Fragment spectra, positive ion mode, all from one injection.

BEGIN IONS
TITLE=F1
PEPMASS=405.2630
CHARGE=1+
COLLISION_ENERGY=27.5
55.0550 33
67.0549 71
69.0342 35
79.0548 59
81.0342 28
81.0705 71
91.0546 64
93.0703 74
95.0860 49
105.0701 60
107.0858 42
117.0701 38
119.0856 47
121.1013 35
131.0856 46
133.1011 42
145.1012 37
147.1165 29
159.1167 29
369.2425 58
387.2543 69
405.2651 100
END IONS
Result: Composition C24H37O5+; not identified further. Confidence 0.99.
Peak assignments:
- 405.2651: C24H37O5+ (precursor)
- 387.2543: C24H35O4+ loss of H2O
- 369.2425: C24H33O3+ loss of 2 H2O
- 159.1167: C12H15+
- 147.1165: C11H15+
- 145.1012: C11H13+
- 133.1011: C10H13+
- 131.0856: C10H11+
- 121.1013: C9H13+
- 119.0856: C9H11+
- 117.0701: C9H9+
- 107.0858: C8H11+
- 105.0701: C8H9+
- 95.0860: C7H11+
- 93.0703: C7H9+
- 91.0546: C7H7+
- 81.0705: C6H9+
- 81.0342: C5H5O+
- 79.0548: C6H7+
- 69.0342: C4H5O+
- 67.0549: C5H7+
- 55.0550: C4H7+

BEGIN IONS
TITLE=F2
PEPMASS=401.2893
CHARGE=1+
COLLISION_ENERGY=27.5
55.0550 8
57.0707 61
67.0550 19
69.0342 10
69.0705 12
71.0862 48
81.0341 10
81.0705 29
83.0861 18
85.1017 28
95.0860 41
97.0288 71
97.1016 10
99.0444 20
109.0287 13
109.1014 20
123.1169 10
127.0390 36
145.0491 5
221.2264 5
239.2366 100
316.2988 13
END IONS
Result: Composition C22H41O6+; not identified further. Confidence 1.00.
Peak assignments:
- 239.2366: C16H31O+ loss of C6H10O5
- 221.2264: C16H29+ loss of C6H12O6
- 145.0491: C6H9O4+
- 127.0390: C6H7O3+
- 123.1169: C9H15+
- 109.1014: C8H13+
- 109.0287: C6H5O2+
- 99.0444: C5H7O2+
- 97.1016: C7H13+
- 97.0288: C5H5O2+
- 95.0860: C7H11+
- 85.1017: C6H13+
- 83.0861: C6H11+
- 81.0705: C6H9+
- 81.0341: C5H5O+
- 71.0862: C5H11+
- 69.0705: C5H9+
- 69.0342: C4H5O+
- 67.0550: C5H7+
- 57.0707: C4H9+
- 55.0550: C4H7+

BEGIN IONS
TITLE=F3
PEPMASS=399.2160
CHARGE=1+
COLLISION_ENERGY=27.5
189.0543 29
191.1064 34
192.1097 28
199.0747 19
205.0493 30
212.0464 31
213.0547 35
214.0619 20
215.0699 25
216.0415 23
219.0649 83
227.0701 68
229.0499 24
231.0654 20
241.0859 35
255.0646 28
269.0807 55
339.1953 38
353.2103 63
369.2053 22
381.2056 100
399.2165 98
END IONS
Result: Composition C24H31O5+; not identified further. Confidence 1.00.
Peak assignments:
- 399.2165: C24H31O5+ (precursor)
- 381.2056: C24H29O4+ loss of H2O
- 369.2053: C23H29O4+ loss of CH2O
- 353.2103: C23H29O3+ loss of CH2O2
- 339.1953: C22H27O3+ loss of C2H4O2
- 269.0807: C16H13O4+ loss of C8H18O
- 255.0646: C15H11O4+ loss of C9H20O
- 241.0859: C15H13O3+ loss of C9H18O2
- 231.0654: C13H11O4+ loss of C11H20O
- 229.0499: C13H9O4+ loss of C11H22O
- 227.0701: C14H11O3+ loss of C10H20O2
- 219.0649: C12H11O4+ loss of C12H20O
- 216.0415: C12H8O4+•
- 215.0699: C13H11O3+ loss of C11H20O2
- 214.0619: C13H10O3+•
- 213.0547: C13H9O3+ loss of C11H22O2
- 212.0464: C13H8O3+•
- 205.0493: C11H9O4+ loss of C13H22O
- 199.0747: C13H11O2+
- 191.1064: C12H15O2+
- 189.0543: C11H9O3+

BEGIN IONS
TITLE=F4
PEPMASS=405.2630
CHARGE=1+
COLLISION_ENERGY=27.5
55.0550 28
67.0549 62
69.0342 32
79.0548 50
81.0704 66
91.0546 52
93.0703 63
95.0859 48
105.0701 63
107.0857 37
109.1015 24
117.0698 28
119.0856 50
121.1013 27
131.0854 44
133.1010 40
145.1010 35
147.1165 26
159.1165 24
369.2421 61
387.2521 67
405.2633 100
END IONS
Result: Composition C24H37O5+; not identified further. Confidence 0.99.
Peak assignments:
- 405.2633: C24H37O5+ (precursor)
- 387.2521: C24H35O4+ loss of H2O
- 369.2421: C24H33O3+ loss of 2 H2O
- 159.1165: C12H15+
- 147.1165: C11H15+
- 145.1010: C11H13+
- 133.1010: C10H13+
- 131.0854: C10H11+
- 121.1013: C9H13+
- 119.0856: C9H11+
- 117.0698: C9H9+
- 109.1015: C8H13+
- 107.0857: C8H11+
- 105.0701: C8H9+
- 95.0859: C7H11+
- 93.0703: C7H9+
- 91.0546: C7H7+
- 81.0704: C6H9+
- 79.0548: C6H7+
- 69.0342: C4H5O+
- 67.0549: C5H7+
- 55.0550: C4H7+

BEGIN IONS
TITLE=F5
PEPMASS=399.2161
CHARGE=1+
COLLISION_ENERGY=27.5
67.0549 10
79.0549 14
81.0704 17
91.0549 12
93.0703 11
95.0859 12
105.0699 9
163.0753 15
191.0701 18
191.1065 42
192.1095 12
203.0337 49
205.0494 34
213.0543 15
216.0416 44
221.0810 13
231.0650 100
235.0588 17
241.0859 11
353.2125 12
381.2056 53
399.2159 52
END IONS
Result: Composition C24H31O5+; not identified further. Confidence 0.99.
Peak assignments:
- 399.2159: C24H31O5+ (precursor)
- 381.2056: C24H29O4+ loss of H2O
- 353.2125: C23H29O3+ loss of CH2O2
- 241.0859: C15H13O3+ loss of C9H18O2
- 231.0650: C13H11O4+ loss of C11H20O
- 221.0810: C12H13O4+ loss of C12H18O
- 216.0416: C12H8O4+•
- 213.0543: C13H9O3+ loss of C11H22O2
- 205.0494: C11H9O4+ loss of C13H22O
- 203.0337: C11H7O4+ loss of C13H24O
- 191.1065: C12H15O2+
- 191.0701: C11H11O3+
- 163.0753: C10H11O2+
- 105.0699: C8H9+
- 95.0859: C7H11+
- 93.0703: C7H9+
- 91.0549: C7H7+
- 81.0704: C6H9+
- 79.0549: C6H7+
- 67.0549: C5H7+

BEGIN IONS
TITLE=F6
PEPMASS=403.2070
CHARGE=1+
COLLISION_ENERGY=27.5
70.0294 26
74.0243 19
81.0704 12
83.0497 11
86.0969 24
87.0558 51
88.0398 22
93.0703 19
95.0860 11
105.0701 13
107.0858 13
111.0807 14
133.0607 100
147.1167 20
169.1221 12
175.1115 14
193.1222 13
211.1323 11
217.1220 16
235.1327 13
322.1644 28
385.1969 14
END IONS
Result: C18H31N2O8+; most likely C18H30N2O8 as [M+H]+. No structure assigned. Confidence 0.96.
Peak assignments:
- 385.1969: C18H29N2O7+ loss of H2O
- 322.1644: C17H24NO5+ loss of CH7NO3
- 235.1327: C14H19O3+ loss of C4H12N2O5
- 217.1220: C14H17O2+ loss of C4H14N2O6
- 211.1323: C12H19O3+ loss of C6H12N2O5
- 193.1222: C12H17O2+
- 175.1115: C12H15O+
- 169.1221: C10H17O2+
- 147.1167: C11H15+
- 133.0607: C4H9N2O3+
- 111.0807: C7H11O+
- 107.0858: C8H11+
- 105.0701: C8H9+
- 95.0860: C7H11+
- 93.0703: C7H9+
- 88.0398: C3H6NO2+
- 87.0558: C3H7N2O+
- 86.0969: C5H12N+
- 83.0497: C5H7O+
- 81.0704: C6H9+
- 74.0243: C2H4NO2+
- 70.0294: C3H4NO+

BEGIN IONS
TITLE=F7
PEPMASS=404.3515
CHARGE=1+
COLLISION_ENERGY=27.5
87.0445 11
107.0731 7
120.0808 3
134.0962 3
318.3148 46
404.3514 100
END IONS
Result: Composition C26H46NO2+; not identified further. Confidence 0.99.
Peak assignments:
- 404.3514: C26H46NO2+ (precursor)
- 318.3148: C22H40N+ loss of C4H6O2
- 134.0962: C9H12N+
- 120.0808: C8H10N+
- 107.0731: C7H9N+•
- 87.0445: C4H7O2+

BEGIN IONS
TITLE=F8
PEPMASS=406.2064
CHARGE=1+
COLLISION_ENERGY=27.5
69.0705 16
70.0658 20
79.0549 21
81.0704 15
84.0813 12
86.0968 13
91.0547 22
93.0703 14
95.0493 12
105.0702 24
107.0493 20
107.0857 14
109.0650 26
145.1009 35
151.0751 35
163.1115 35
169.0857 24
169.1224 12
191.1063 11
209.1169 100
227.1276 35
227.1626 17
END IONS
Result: Composition C18H32NO9+; not identified further. Confidence 1.00.
Peak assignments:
- 227.1276: C12H19O4+ loss of C6H13NO5
- 209.1169: C12H17O3+ loss of C6H15NO6
- 191.1063: C12H15O2+
- 169.1224: C10H17O2+
- 169.0857: C9H13O3+
- 163.1115: C11H15O+
- 151.0751: C9H11O2+
- 145.1009: C11H13+
- 109.0650: C7H9O+
- 107.0857: C8H11+
- 107.0493: C7H7O+
- 105.0702: C8H9+
- 95.0493: C6H7O+
- 93.0703: C7H9+
- 91.0547: C7H7+
- 81.0704: C6H9+
- 79.0549: C6H7+
- 69.0705: C5H9+

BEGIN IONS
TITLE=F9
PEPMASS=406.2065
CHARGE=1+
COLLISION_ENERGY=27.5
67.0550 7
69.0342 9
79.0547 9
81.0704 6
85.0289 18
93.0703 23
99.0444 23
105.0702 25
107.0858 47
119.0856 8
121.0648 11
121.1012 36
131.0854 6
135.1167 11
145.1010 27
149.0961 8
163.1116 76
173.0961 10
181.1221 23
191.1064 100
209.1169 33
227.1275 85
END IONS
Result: C18H32NO9+; most likely C18H28O9 as [M+NH4]+. No structure assigned. Confidence 0.98.
Peak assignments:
- 227.1275: C12H19O4+ loss of C6H13NO5
- 209.1169: C12H17O3+ loss of C6H15NO6
- 191.1064: C12H15O2+
- 181.1221: C11H17O2+
- 173.0961: C12H13O+
- 163.1116: C11H15O+
- 149.0961: C10H13O+
- 145.1010: C11H13+
- 135.1167: C10H15+
- 131.0854: C10H11+
- 121.1012: C9H13+
- 121.0648: C8H9O+
- 119.0856: C9H11+
- 107.0858: C8H11+
- 105.0702: C8H9+
- 99.0444: C5H7O2+
- 93.0703: C7H9+
- 85.0289: C4H5O2+
- 81.0704: C6H9+
- 79.0547: C6H7+
- 69.0342: C4H5O+
- 67.0550: C5H7+
Candidates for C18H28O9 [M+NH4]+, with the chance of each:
- 12:4+3O fatty acyl hexoside, O=C(O)CC1CCC(=O)C1CC=CCCOC1OC(CO)C(O)C(O)C1O (6%)
- CC=CC(CC1C(=O)CCC1CC(=O)O)OC1OC(CO)C(O)C(O)C1O (5%)
- none of these (89%)

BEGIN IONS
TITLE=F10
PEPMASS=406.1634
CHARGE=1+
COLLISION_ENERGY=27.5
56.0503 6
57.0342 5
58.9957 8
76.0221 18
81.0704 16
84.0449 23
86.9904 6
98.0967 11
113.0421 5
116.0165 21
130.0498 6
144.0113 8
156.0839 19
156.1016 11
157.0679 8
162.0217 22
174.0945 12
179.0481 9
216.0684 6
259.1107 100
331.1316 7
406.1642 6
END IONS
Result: C16H28N3O7S+; most likely C16H27N3O7S as [M+H]+. No structure assigned. Likely class: Carboxylic acids and derivatives. Confidence 0.93.
Peak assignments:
- 406.1642: C16H28N3O7S+ (precursor)
- 331.1316: C14H23N2O5S+ loss of C2H5NO2
- 259.1107: C11H19N2O3S+ loss of C5H9NO4
- 174.0945: C8H16NOS+
- 162.0217: C5H8NO3S+
- 157.0679: C8H13OS+
- 156.1016: C8H14NO2+
- 156.0839: C8H14NS+
- 144.0113: C5H6NO2S+
- 130.0498: C5H8NO3+
- 116.0165: C4H6NOS+
- 113.0421: C6H9S+
- 98.0967: C6H12N+
- 86.9904: C3H3OS+
- 84.0449: C4H6NO+
- 81.0704: C6H9+
- 76.0221: C2H6NS+
- 58.9957: C2H3S+
- 57.0342: C3H5O+
- 56.0503: C3H6N+
Candidates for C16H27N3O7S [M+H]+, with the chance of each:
- CCCC(CC=O)SCC(NC(=O)CCC(N)C(=O)O)C(=O)NCC(=O)O (30%)
- none of these (70%)

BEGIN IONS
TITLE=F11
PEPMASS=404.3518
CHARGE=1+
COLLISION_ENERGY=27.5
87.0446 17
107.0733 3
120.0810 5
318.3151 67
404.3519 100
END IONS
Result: Composition C26H46NO2+; not identified further. Confidence 0.99.
Peak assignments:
- 404.3519: C26H46NO2+ (precursor)
- 318.3151: C22H40N+ loss of C4H6O2
- 120.0810: C8H10N+
- 87.0446: C4H7O2+

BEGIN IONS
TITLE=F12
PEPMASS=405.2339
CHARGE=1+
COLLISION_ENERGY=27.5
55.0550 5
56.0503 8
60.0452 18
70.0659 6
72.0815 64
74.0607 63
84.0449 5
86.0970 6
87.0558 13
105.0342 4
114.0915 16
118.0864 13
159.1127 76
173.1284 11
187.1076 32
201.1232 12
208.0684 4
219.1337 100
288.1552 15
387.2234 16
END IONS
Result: C17H33N4O7+; most likely C17H32N4O7 as [M+H]+. No structure assigned. Confidence 0.99.
Peak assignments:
- 387.2234: C17H31N4O6+ loss of H2O
- 288.1552: C12H22N3O5+ loss of C5H11NO2
- 219.1337: C9H19N2O4+ loss of C8H14N2O3
- 201.1232: C9H17N2O3+
- 187.1076: C8H15N2O3+
- 173.1284: C8H17N2O2+
- 159.1127: C7H15N2O2+
- 118.0864: C5H12NO2+
- 114.0915: C6H12NO+
- 105.0342: C7H5O+
- 87.0558: C3H7N2O+
- 86.0970: C5H12N+
- 84.0449: C4H6NO+
- 74.0607: C3H8NO+
- 72.0815: C4H10N+
- 70.0659: C4H8N+
- 60.0452: C2H6NO+
- 56.0503: C3H6N+
- 55.0550: C4H7+
Candidates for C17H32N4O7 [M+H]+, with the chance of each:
- CC(C)C(NC(=O)C(NC(=O)C(NC(=O)C(N)CO)C(C)C)C(C)O)C(=O)O (in silico) (11%)
- none of these (89%)

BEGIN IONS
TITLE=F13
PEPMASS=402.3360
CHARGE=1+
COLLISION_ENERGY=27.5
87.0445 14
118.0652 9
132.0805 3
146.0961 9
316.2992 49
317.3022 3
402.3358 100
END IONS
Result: Composition C26H44NO2+; not identified further. Confidence 0.97.
Peak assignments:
- 402.3358: C26H44NO2+ (precursor)
- 316.2992: C22H38N+ loss of C4H6O2
- 146.0961: C10H12N+
- 132.0805: C9H10N+
- 118.0652: C8H8N+
- 87.0445: C4H7O2+

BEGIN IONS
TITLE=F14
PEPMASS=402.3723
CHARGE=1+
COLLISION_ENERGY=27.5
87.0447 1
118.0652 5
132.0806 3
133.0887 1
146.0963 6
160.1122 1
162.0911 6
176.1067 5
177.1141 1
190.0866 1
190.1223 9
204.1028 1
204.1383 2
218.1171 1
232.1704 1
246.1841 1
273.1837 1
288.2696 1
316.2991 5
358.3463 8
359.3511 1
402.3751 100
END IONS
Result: Best ion formula, uncertain: C27H48NO+. Confidence 0.63.
Peak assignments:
- 402.3751: C27H48NO+ (precursor)
- 358.3463: C25H44N+ loss of C2H4O
- 316.2991: C22H38N+ loss of C5H10O
- 288.2696: C20H34N+ loss of C7H14O
- 232.1704: C15H22NO+ loss of C12H26
- 204.1383: C13H18NO+ loss of C14H30
- 190.1223: C12H16NO+
- 176.1067: C11H14NO+
- 162.0911: C10H12NO+
- 160.1122: C11H14N+
- 146.0963: C10H12N+
- 132.0806: C9H10N+
- 118.0652: C8H8N+

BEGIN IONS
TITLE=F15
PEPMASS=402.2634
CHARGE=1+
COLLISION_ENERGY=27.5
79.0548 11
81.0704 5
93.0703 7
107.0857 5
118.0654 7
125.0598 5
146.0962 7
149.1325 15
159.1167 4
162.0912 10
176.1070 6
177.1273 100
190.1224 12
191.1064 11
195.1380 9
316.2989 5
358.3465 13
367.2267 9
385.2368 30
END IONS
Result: Composition C24H36NO4+; not identified further. Confidence 0.95.
Peak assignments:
- 385.2368: C24H33O4+ loss of NH3
- 367.2267: C24H31O3+ loss of H2O + NH3
- 195.1380: C12H19O2+
- 191.1064: C12H15O2+
- 190.1224: C12H16NO+
- 177.1273: C12H17O+
- 176.1070: C11H14NO+
- 162.0912: C10H12NO+
- 159.1167: C12H15+
- 149.1325: C11H17+
- 125.0598: C7H9O2+
- 107.0857: C8H11+
- 93.0703: C7H9+
- 81.0704: C6H9+
- 79.0548: C6H7+

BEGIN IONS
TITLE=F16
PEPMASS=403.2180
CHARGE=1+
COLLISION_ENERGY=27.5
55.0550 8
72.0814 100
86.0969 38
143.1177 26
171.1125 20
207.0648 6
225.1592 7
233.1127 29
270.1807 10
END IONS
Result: C17H31N4O7+; most likely C17H30N4O7 as [M+H]+. No structure assigned. Confidence 0.99.
Peak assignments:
- 270.1807: C13H24N3O3+ loss of C4H7NO4
- 233.1127: C9H17N2O5+ loss of C8H14N2O2
- 225.1592: C12H21N2O2+ loss of C5H10N2O5
- 207.0648: C11H11O4+ loss of C6H20N4O3
- 171.1125: C8H15N2O2+
- 143.1177: C7H15N2O+
- 86.0969: C5H12N+
- 72.0814: C4H10N+
- 55.0550: C4H7+
Candidates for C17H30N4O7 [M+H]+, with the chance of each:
- CC(C)CC(NC(=O)CN)C(=O)NC(C(=O)NC(CC(=O)O)C(=O)O)C(C)C (in silico) (7%)
- CCC(C)C(NC(=O)CN)C(=O)NC(C(=O)NC(CC(=O)O)C(=O)O)C(C)C (in silico) (4%)
- none of these (89%)

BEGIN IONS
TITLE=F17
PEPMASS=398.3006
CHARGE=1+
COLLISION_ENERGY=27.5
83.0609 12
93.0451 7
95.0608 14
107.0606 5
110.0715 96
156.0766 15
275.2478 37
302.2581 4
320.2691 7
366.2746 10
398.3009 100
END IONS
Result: C21H40N3O4+; most likely C21H39N3O4 as [M+H]+. No structure assigned. Confidence 0.95.
Peak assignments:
- 398.3009: C21H40N3O4+ (precursor)
- 366.2746: C20H36N3O3+ loss of CH4O
- 320.2691: C19H34N3O+ loss of C2H6O3
- 275.2478: C18H31N2+ loss of C3H9NO4
- 156.0766: C6H10N3O2+
- 110.0715: C5H8N3+
- 107.0606: C6H7N2+
- 95.0608: C5H7N2+
- 93.0451: C5H5N2+
- 83.0609: C4H7N2+

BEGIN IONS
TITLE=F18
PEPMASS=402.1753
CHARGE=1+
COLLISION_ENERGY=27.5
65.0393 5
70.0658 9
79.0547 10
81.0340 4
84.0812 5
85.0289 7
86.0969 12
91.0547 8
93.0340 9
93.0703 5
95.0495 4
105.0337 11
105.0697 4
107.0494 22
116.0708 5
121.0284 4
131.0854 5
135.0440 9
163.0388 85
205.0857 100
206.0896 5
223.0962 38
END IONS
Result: C18H28NO9+; most likely C18H24O9 as [M+NH4]+. No structure assigned. Confidence 0.97.
Peak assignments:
- 223.0962: C12H15O4+ loss of C6H13NO5
- 205.0857: C12H13O3+ loss of C6H15NO6
- 163.0388: C9H7O3+
- 135.0440: C8H7O2+
- 131.0854: C10H11+
- 121.0284: C7H5O2+
- 107.0494: C7H7O+
- 105.0697: C8H9+
- 105.0337: C7H5O+
- 95.0495: C6H7O+
- 93.0703: C7H9+
- 93.0340: C6H5O+
- 91.0547: C7H7+
- 85.0289: C4H5O2+
- 81.0340: C5H5O+
- 79.0547: C6H7+
- 65.0393: C5H5+
Candidates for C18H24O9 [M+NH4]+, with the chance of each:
- CCCCC1(O)OC(=O)c2cccc(OC3OC(CO)C(O)C(O)C3O)c21 (21%)
- none of these (79%)

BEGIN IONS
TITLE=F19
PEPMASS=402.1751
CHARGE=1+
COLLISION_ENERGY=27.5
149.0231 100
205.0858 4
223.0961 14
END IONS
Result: C18H28NO9+; most likely C18H24O9 as [M+NH4]+. No structure assigned. Confidence 1.00.
Peak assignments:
- 223.0961: C12H15O4+ loss of C6H13NO5
- 205.0858: C12H13O3+ loss of C6H15NO6
- 149.0231: C8H5O3+
Candidates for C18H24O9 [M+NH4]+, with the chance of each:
- CCCCOC(=O)c1ccccc1C(=O)OC1OC(CO)C(O)C(O)C1O (in silico) (20%)
- CCCCC1(O)OC(=O)c2cccc(OC3OC(CO)C(O)C(O)C3O)c21 (5%)
- none of these (75%)

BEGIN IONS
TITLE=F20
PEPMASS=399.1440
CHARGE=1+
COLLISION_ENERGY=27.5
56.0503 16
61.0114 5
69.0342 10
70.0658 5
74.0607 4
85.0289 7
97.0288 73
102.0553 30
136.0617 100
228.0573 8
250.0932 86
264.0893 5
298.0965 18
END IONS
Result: Level 2: S-adenosyl-L-methionine | C15H23N6O5S | [M]+ | C[S+](CCC(N)C(=O)O)CC1OC(n2cnc3c(N)ncnc32)C(O)C1O Stereochemistry is not determined. Compound class: Nucleosides, nucleotides, and analogues / 5-deoxyribonucleosides.
Peak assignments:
- 298.0965: C11H16N5O3S+ loss of C4H7NO2
- 250.0932: C10H12N5O3+ (piece *CC1OC(n2cnc3c(N)ncnc32)C(O)C1O)
- 136.0617: C5H6N5+ protonated adenine
- 102.0553: C4H8NO2+ (piece *CCC(N)C(=O)O)
- 97.0288: C5H5O2+
- 74.0607: C3H8NO+
- 69.0342: C4H5O+
- 61.0114: C2H5S+
- 56.0503: C3H6N+

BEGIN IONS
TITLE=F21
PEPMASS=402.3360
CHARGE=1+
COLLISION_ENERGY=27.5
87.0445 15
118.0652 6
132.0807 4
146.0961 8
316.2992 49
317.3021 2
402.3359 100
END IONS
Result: Composition C26H44NO2+; not identified further. Confidence 0.97.
Peak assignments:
- 402.3359: C26H44NO2+ (precursor)
- 316.2992: C22H38N+ loss of C4H6O2
- 146.0961: C10H12N+
- 132.0807: C9H10N+
- 118.0652: C8H8N+
- 87.0445: C4H7O2+

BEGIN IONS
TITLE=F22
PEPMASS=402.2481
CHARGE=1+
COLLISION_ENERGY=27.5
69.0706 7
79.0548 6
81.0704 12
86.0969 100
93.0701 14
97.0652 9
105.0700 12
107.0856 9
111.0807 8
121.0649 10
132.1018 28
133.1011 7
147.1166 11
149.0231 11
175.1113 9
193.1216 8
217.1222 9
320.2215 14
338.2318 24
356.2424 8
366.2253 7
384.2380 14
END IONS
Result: C20H36NO7+; most likely C20H35NO7 as [M+H]+. No structure assigned. Likely class: Carboxylic acids and derivatives. Confidence 0.86.
Peak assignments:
- 384.2380: C20H34NO6+ loss of H2O
- 356.2424: C19H34NO5+ loss of CH2O2
- 338.2318: C19H32NO4+ loss of CH2O2 + H2O
- 320.2215: C19H30NO3+ loss of CH6O4
- 217.1222: C14H17O2+ loss of C6H19NO5
- 175.1113: C12H15O+
- 149.0231: C8H5O3+
- 147.1166: C11H15+
- 133.1011: C10H13+
- 132.1018: C6H14NO2+
- 121.0649: C8H9O+
- 111.0807: C7H11O+
- 107.0856: C8H11+
- 105.0700: C8H9+
- 97.0652: C6H9O+
- 93.0701: C7H9+
- 86.0969: C5H12N+
- 81.0704: C6H9+
- 79.0548: C6H7+
- 69.0706: C5H9+

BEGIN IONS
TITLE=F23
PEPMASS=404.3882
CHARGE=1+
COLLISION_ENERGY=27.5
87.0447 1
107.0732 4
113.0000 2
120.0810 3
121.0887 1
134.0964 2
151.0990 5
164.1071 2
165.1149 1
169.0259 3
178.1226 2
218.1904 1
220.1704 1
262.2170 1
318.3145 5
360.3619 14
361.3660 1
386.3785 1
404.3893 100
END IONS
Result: Composition C27H50NO+; not identified further. Likely class: Pyridines and derivatives. Confidence 0.93.
Peak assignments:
- 404.3893: C27H50NO+ (precursor)
- 386.3785: C27H48N+ loss of H2O
- 360.3619: C25H46N+ loss of C2H4O
- 262.2170: C17H28NO+ loss of C10H22
- 220.1704: C14H22NO+ loss of C13H28
- 218.1904: C15H24N+ loss of C12H26O
- 178.1226: C11H16NO+
- 164.1071: C10H14NO+
- 151.0990: C9H13NO+•
- 134.0964: C9H12N+
- 120.0810: C8H10N+
- 107.0732: C7H9N+•

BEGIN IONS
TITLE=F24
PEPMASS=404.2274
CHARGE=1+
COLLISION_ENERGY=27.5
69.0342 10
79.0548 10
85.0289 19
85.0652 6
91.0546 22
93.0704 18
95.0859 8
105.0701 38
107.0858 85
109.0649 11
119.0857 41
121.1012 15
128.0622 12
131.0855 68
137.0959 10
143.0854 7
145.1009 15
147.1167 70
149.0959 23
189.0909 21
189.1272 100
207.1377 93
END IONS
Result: Composition C19H34NO8+; not identified further. Confidence 1.00.
Peak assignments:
- 207.1377: C13H19O2+ loss of C6H15NO6
- 189.1272: C13H17O+
- 189.0909: C12H13O2+
- 149.0959: C10H13O+
- 147.1167: C11H15+
- 145.1009: C11H13+
- 143.0854: C11H11+
- 137.0959: C9H13O+
- 131.0855: C10H11+
- 128.0622: C10H8+•
- 121.1012: C9H13+
- 119.0857: C9H11+
- 109.0649: C7H9O+
- 107.0858: C8H11+
- 105.0701: C8H9+
- 95.0859: C7H11+
- 93.0704: C7H9+
- 91.0546: C7H7+
- 85.0652: C5H9O+
- 85.0289: C4H5O2+
- 79.0548: C6H7+
- 69.0342: C4H5O+

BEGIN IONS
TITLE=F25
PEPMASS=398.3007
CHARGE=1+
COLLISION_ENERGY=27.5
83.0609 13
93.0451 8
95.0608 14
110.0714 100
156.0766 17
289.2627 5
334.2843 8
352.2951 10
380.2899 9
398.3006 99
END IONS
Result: C21H40N3O4+; most likely C21H39N3O4 as [M+H]+. No structure assigned. Likely class: Carboxylic acids and derivatives. Confidence 0.96.
Peak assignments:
- 398.3006: C21H40N3O4+ (precursor)
- 380.2899: C21H38N3O3+ loss of H2O
- 352.2951: C20H38N3O2+ loss of CH2O2
- 156.0766: C6H10N3O2+
- 110.0714: C5H8N3+
- 95.0608: C5H7N2+
- 93.0451: C5H5N2+
- 83.0609: C4H7N2+

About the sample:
Study organism: Coriandrum sativum
Instrument: Q Exactive
Study: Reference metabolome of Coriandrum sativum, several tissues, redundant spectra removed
